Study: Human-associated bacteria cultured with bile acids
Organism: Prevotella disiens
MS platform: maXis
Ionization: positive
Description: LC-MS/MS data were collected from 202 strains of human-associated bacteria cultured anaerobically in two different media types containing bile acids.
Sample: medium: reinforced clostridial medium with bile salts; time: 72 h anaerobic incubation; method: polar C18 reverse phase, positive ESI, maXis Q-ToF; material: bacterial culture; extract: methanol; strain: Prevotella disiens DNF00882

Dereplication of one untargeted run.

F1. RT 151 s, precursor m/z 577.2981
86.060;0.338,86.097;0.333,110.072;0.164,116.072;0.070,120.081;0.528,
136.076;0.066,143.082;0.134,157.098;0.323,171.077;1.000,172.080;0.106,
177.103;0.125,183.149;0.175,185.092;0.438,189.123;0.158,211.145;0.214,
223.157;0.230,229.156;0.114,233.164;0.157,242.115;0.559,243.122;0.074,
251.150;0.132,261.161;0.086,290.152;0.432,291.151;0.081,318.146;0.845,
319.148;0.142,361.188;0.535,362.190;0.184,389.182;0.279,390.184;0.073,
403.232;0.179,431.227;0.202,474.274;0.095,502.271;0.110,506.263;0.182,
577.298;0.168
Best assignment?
Likely formula C27H40N6O8 ([M+H]+, ion C27H41N6O8+). Likely class: Polypeptides.

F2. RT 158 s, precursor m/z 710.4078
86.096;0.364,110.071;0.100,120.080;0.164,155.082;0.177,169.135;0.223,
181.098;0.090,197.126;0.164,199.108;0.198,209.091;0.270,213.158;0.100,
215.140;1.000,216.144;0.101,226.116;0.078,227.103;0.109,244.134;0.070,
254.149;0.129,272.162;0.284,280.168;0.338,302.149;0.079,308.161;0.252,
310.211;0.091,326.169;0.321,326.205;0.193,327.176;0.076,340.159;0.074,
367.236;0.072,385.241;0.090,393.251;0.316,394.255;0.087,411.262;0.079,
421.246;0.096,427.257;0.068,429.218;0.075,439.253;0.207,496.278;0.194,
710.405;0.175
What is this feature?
Peaks explained: 496.278 C23H38N5O7+, 215.140 C10H19N2O3+, 199.108 C9H15N2O3+, 86.096 C5H12N+. Likely formula C33H55N7O10 ([M+H]+, ion C33H56N7O10+).
Ranked candidates for C33H55N7O10 [M+H]+: CC(C)CC(NC(=O)C(NC(=O)C1CCCN1C(=O)C(N)CCC(=O)O)C(C)C)C(=O)NCC(=O)N1CCCC1C(=O)NC(C(=O)O)C(C)C: 62% | other: 38%

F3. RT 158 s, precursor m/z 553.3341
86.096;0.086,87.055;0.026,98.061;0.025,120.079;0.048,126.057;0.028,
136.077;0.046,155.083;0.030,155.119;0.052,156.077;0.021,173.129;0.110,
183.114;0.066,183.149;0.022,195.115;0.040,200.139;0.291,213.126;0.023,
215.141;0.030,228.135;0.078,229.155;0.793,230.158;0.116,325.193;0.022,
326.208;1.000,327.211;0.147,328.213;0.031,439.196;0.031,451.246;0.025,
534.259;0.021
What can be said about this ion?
Likely formula C26H44N6O7 ([M+H]+, ion C26H45N6O7+). Likely class: Polypeptides.
Ranked candidates for C26H44N6O7 [M+H]+: CCC(C)C(NC(=O)C(N)CC(N)=O)C(=O)N1CCCC1C(=O)N1CCCC1C(=O)NC(CC(C)C)C(=O)O: 30% | CCC(C)C(NC(=O)C1CCCN1C(=O)C1CCCN1C(=O)C(NC(=O)C(N)CC(N)=O)C(C)CC)C(=O)O (in silico): 8% | other: 62%

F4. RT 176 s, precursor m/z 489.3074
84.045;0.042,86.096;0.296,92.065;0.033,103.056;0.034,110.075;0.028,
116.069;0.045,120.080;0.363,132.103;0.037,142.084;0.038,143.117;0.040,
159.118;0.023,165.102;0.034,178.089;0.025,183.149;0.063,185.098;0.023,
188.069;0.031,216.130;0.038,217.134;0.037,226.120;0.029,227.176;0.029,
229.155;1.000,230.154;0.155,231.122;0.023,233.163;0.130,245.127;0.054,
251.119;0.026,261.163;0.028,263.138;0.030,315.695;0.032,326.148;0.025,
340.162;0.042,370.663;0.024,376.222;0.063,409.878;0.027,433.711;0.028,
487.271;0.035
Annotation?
Likely formula C26H40N4O5 ([M+H]+, ion C26H41N4O5+).
